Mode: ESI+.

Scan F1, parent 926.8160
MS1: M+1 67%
strong (>30%): 203.1797 [C15H23+] 603.5354 [C39H71O4+] 605.5508 [C39H73O4+] 627.5351 [C41H71O4+]
medium (5-30%): 269.2267 [C20H29+] 287.2369 [C20H31O+] 339.2895 [C21H39O3+] 341.3050 [C21H41O3+] 577.5193 [C37H69O4+] 625.5186 [C41H69O4+]
[M+NH4]+ of TG 56:5, C59H104O6 (rule-based lipid annotation). Retention time: 14.6 min. Energy setting: 22.5.

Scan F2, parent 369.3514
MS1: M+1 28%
strong (>30%): 369.3515 [precursor]
medium (5-30%): 81.0700 [C6H9+] 95.0856 [C7H11+] 109.1012 [C8H13+] 135.1170 [C10H15+] 147.1167 [C11H15+] 149.1324 [C11H17+] 161.1326 [C12H17+] 175.1482 [C13H19+ (loss of C14H26)] 215.1796 [C16H23+ (loss of C11H22)]
The ion is C27H45+. Likely class: Steroids and steroid derivatives. Possibly formed in the source. Retention time: 14.6 min. Energy setting: 22.5.

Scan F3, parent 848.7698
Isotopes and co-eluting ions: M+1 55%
strong (>30%): 549.4883 [C35H65O4+] 575.5043 [C37H67O4+] 577.5174 [C37H69O4+]
medium (5-30%): 81.0697 [C6H9+] 95.0854 [C7H11+] 239.2371 [C16H31O+] 551.4987 603.5298
weak (<5%): 785.9165 823.6269
Lipid: TG 50:2 (C53H98O6, [M+NH4]+). Only the total of carbons and double bonds is known. Retention time: 14.6 min. Energy setting: 22.5.

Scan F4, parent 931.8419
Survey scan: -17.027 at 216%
strong (>30%): 74.0967 [C4H12N+] 604.5353 605.5395 [C38H71NO4+•] 630.5496 [C40H72NO4+] 631.5583 [C36H75N2O6+] 632.5616 [C40H74NO4+]
medium (5-30%): 181.9168 323.2047 429.3917 [C26H53O4+] 606.5507
The ion is C58H111N2O6+. This ion alone may not settle the call. Retention time: 14.6 min. Energy setting: 22.5.

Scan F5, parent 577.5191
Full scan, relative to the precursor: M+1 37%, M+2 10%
strong (>30%): 577.5190 [precursor]
medium (5-30%): 57.0702 [C4H9+] 71.0857 [C5H11+] 81.0699 [C6H9+] 83.0856 [C6H11+] 95.0856 [C7H11+] 97.1012 [C7H13+] 109.1012 [C8H13+] 239.2372 [C16H31O+] 265.2528 [C18H33O+]
The ion is C37H69O4+. Likely class: Glycerolipids. Retention time: 14.6 min. Energy setting: 22.5.

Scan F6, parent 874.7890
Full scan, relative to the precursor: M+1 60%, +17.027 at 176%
strong (>30%): 575.5034 [C37H67O4+] 603.5376 [C39H71O4+]
medium (5-30%): 549.4870 [C35H65O4+] 577.5184 [C37H69O4+] 601.5175 [C39H69O4+]
triacylglycerol; TG 52:3; C55H100O6; [M+NH4]+. Retention time: 14.6 min. Energy setting: 22.5.

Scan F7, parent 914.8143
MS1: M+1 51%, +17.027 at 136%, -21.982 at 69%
strong (>30%): 591.5341 [C38H71O4+] 615.5377 [C40H71O4+] 632.6316 [C42H82NO2+] 641.5536 [C42H73O4+]
medium (5-30%): 95.0855 [C7H11+] 135.1169 [C10H15+] 551.5032 [C35H67O4+] 577.5176 [C37H69O4+] 605.5479 [C39H73O4+] 613.5149
The ion is C58H108NO6+. Likely class: Glycerolipids. Retention time: 14.6 min. Energy setting: 22.5.

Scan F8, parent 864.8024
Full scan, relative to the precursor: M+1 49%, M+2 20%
strong (>30%): 565.5197 [C36H69O4+] 577.5187 [C37H69O4+] 591.5347 [C38H71O4+]
medium (5-30%): 95.0857 [C7H11+]
weak (<5%): 81.0702 [C6H9+] 83.0858 [C6H11+] 109.1016 [C8H13+] 563.5070 [C36H67O4+]
Lipid: TG 51:1 (C54H102O6, [M+NH4]+). Retention time: 14.6 min. Energy setting: 22.5.

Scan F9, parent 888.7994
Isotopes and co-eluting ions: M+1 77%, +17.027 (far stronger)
strong (>30%): 565.5202 [C36H69O4+] 579.5347 [C37H71O4+] 589.5212 [C38H69O4+] 606.6179 [C40H80NO2+] 615.5349 [C40H71O4+]
medium (5-30%): 95.0858 [C7H11+] 313.2738 [C19H37O3+] 575.5062 [C37H67O4+] 577.5204 [C37H69O4+] 603.5355 [C39H71O4+]
The ion is C56H106NO6+. Likely class: Glycerolipids. Retention time: 14.6 min. Energy setting: 22.5.

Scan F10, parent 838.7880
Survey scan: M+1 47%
strong (>30%): 551.5029 [C35H67O4+] 565.5190 [C36H69O4+]
medium (5-30%): 239.2366 [C16H31O+] 537.4855 [C34H65O4+]
triacylglycerol; TG 49:0; C52H100O6; [M+NH4]+. Only the total of carbons and double bonds is known. Retention time: 14.7 min. Energy setting: 22.5.

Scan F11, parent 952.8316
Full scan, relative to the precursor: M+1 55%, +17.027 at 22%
strong (>30%): 605.5531 651.5313 [C43H71O4+] 653.5443
medium (5-30%): 85.1013 [C6H13+] 95.0856 [C7H11+] 121.1012 [C9H13+] 173.1340 341.3065 [C21H41O3+] 600.7813 603.5327 [C39H71O4+]
The ion is C61H110NO6+. Likely class: Glycerolipids. Retention time: 14.7 min. Energy setting: 22.5.

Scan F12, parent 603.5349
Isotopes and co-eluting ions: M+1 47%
strong (>30%): 603.5338 [precursor]
medium (5-30%): 67.0548 [C5H7+] 69.0700 [C5H9+] 81.0700 [C6H9+] 83.0855 [C6H11+] 95.0856 [C7H11+] 97.1012 [C7H13+] 109.1011 [C8H13+] 121.1011 [C9H13+] 265.2528 [C18H33O+]
C39H71O4+; most likely C39H72O5 as [M+H-H2O]+. No structure assigned. Likely class: Glycerolipids. Retention time: 14.7 min. Energy setting: 22.5.

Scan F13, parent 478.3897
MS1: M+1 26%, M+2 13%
strong (>30%): 88.1121 [C5H14N+]
The ion is C29H52NO4+. Retention time: 14.7 min. Energy setting: 22.5.

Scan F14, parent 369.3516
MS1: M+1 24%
strong (>30%): 369.3516 [precursor]
medium (5-30%): 81.0699 [C6H9+] 95.0855 [C7H11+] 109.1013 [C8H13+] 135.1167 [C10H15+] 147.1169 [C11H15+] 149.1326 [C11H17+] 161.1325 [C12H17+] 175.1483 [C13H19+ (loss of C14H26)] 215.1794 [C16H23+ (loss of C11H22)]
The ion is C27H45+. Likely class: Steroids and steroid derivatives. Retention time: 14.7 min. Energy setting: 22.5.

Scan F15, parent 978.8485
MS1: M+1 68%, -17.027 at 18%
strong (>30%): 633.5824 [C41H77O4+]
medium (5-30%): 95.0855 [C7H11+] 102.1279 293.2252 [C22H29+] 311.2371 [C22H31O+] 311.3512 469.4926 506.3458 [C29H48NO6+] 677.5490 [C45H73O4+] 679.5625 [C45H75O4+]
C63H112NO6+; most likely C63H108O6 as [M+NH4]+. No structure assigned. Likely class: Glycerolipids. Retention time: 14.7 min. Energy setting: 22.5.

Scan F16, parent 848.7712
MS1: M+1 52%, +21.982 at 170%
strong (>30%): 549.4881 [C35H65O4+] 575.5038 [C37H67O4+] 577.5197 [C37H69O4+]
medium (5-30%): 551.5035 [C35H67O4+] 603.5332 [C39H71O4+]
weak (<5%): 95.0857 [C7H11+]
Level 3: TG 50:2 | C53H98O6 | [M+NH4]+. Retention time: 14.7 min. Energy setting: 22.5.

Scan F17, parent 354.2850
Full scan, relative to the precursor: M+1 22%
strong (>30%): 103.0754 [C5H11O2+]
medium (5-30%): 59.0495 [C3H7O+] 87.0441 [C4H7O2+] 175.1336 [C9H19O3+ (loss of C8H21NO3)]
weak (<5%): 101.0961 [C6H13O+]
C17H40NO6+; most likely C17H36O6 as [M+NH4]+. No structure assigned. Likely class: Organooxygen compounds. Retention time: 14.7 min. Energy setting: 22.5.
Ranked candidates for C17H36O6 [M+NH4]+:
- CCCCOCCOCCOCOCCOCCOCCCC, p=0.24
- none of these, p=0.76

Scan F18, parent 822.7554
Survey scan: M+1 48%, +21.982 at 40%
strong (>30%): 369.3516 [C27H45+] 523.4707 [C33H63O4+] 549.4874 [C35H65O4+] 551.5040 [C35H67O4+] 577.5175 [C37H69O4+]
medium (5-30%): 95.0854 [C7H11+] 103.9553 127.8649 161.1330 [C12H17+]
Lipid: TG 48:1 (C51H96O6, [M+NH4]+). Only the total of carbons and double bonds is known. Retention time: 14.8 min. Energy setting: 22.5.

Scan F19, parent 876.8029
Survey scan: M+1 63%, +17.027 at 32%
strong (>30%): 577.5195 [C37H69O4+] 603.5351 [C39H71O4+]
medium (5-30%): 265.2526 [C18H33O+] 575.5045 [C37H67O4+] 579.5350 [C37H71O4+] 605.5511 [C39H73O4+]
weak (<5%): 95.0856 [C7H11+]
Level 3: TG 52:2 | C55H102O6 | [M+NH4]+. Retention time: 14.8 min. Energy setting: 22.5.

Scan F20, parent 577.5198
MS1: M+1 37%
strong (>30%): 577.5181 [precursor]
medium (5-30%): 83.0856 [C6H11+] 95.0859 [C7H11+]
weak (<5%): 71.0860 [C5H11+] 88.8932 97.1017 [C7H13+] 109.1018 [C8H13+]
The ion is C37H69O4+. Likely class: Glycerolipids. Retention time: 14.8 min. Energy setting: 22.5.

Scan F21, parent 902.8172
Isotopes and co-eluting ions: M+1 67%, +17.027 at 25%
strong (>30%): 603.5350 [C39H71O4+]
medium (5-30%): 95.0856 [C7H11+] 265.2531 [C18H33O+] 313.2733 [C19H37O3+] 339.2894 [C21H39O3+] 577.5207 [C37H69O4+] 579.5351 [C37H71O4+] 601.5198 [C39H69O4+] 605.5512 [C39H73O4+] 629.5512 [C41H73O4+]
Level 3: TG 54:3 | C57H104O6 | [M+NH4]+. Only the total of carbons and double bonds is known. Retention time: 14.8 min. Energy setting: 22.5.

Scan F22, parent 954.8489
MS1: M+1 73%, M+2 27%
strong (>30%): 95.0856 [C7H11+] 339.2899 [C21H39O3+] 577.5195 [C37H69O4+] 631.5656 [C41H75O4+] 655.5668 [C43H75O4+] 681.5818 [C45H77O4+]
medium (5-30%): 205.1953 [C15H25+] 313.2742 [C19H37O3+] 627.5340 [C41H71O4+] 653.5499 [C43H73O4+]
triacylglycerol; TG 58:5; C61H108O6; [M+NH4]+. Retention time: 14.8 min. Energy setting: 22.5.

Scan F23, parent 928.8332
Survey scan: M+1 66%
strong (>30%): 605.5507 [C39H73O4+]
medium (5-30%): 95.0856 [C7H11+] 121.1013 [C9H13+] 205.1953 [C15H25+] 271.2420 [C20H31+] 289.2528 [C20H33O+] 339.2893 [C21H39O3+] 341.3051 [C21H41O3+] 627.5352 [C41H71O4+] 629.5510 [C41H73O4+]
triacylglycerol; TG 56:4; C59H106O6; [M+NH4]+. Retention time: 14.8 min. Energy setting: 22.5.

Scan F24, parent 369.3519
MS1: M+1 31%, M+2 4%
strong (>30%): 369.3516 [precursor]
medium (5-30%): 81.0700 [C6H9+] 95.0856 [C7H11+] 109.1013 [C8H13+] 135.1169 [C10H15+] 147.1169 [C11H15+] 149.1326 [C11H17+] 161.1325 [C12H17+] 175.1482 [C13H19+ (loss of C14H26)] 243.2111 [C18H27+ (loss of C9H18)]
The ion is C27H45+. Likely class: Steroids and steroid derivatives. Retention time: 14.8 min. Energy setting: 22.5.

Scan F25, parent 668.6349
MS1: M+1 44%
strong (>30%): 369.3508 [C27H45+]
medium (5-30%): 135.1168 [C10H15+] 161.1331 [C12H17+] 241.0263 316.0990
cholesteryl ester; CE 18:1; C45H78O2; [M+NH4]+. Retention time: 14.9 min. Energy setting: 22.5.

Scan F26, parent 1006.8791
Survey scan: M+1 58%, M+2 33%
strong (>30%): 95.0857 [C7H11+] 118.1224 552.4945 605.5480 [C39H73O4+] 625.1923 633.5872 [C44H75NO+•] 707.5939 [C47H79O4+] 714.7151 [C48H92NO2+]
The ion is C65H116NO6+. Likely class: Glycerolipids. Retention time: 14.9 min. Energy setting: 22.5.

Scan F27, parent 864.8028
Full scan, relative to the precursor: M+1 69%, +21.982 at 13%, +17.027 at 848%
strong (>30%): 565.5214 [C36H69O4+] 577.5193 [C37H69O4+] 591.5341 [C38H71O4+]
medium (5-30%): 153.9095 191.1252 229.7671 265.2511 [C18H33O+] 551.5046 [C35H67O4+] 579.5385 [C37H71O4+] 739.3624
[M+NH4]+ of TG 51:1, C54H102O6 (rule-based lipid annotation). Retention time: 14.9 min. Energy setting: 22.5.

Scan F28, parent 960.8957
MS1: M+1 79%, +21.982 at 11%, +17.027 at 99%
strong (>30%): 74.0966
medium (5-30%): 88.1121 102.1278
The ion is C61H118NO6+. Likely class: Glycerolipids. Retention time: 14.9 min. Energy setting: 22.5.

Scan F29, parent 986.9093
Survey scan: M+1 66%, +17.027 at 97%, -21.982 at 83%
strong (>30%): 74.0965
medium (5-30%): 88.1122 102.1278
The ion is C63H120NO6+. Likely class: Glycerolipids. Retention time: 14.9 min. Energy setting: 22.5.

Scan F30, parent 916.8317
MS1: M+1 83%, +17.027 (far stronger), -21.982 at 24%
strong (>30%): 579.5355 [C37H71O4+] 593.5495 [C38H73O4+] 603.5349 [C39H71O4+] 605.5490 [C39H73O4+] 615.5330 [C40H71O4+] 617.5532 [C40H73O4+] 634.6467 [C42H84NO2+] 643.5635 [C42H75O4+]
medium (5-30%): 95.0855 [C7H11+] 898.8872
The ion is C58H110NO6+. Likely class: Glycerolipids. Retention time: 14.9 min. Energy setting: 22.5.

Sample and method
Organism or sample type: Homo sapiens
Mass spectrometer: Thermo Q Exactive Orbitrap
Material: HepG2 cells
Strain: HepG2
Time: 24 h
Treatment: untreated control
Method: Reversed phase; Acquity CSH C18 (100 x 2.1mm, 1.7um)
Sample metadata: variable: Control
Study: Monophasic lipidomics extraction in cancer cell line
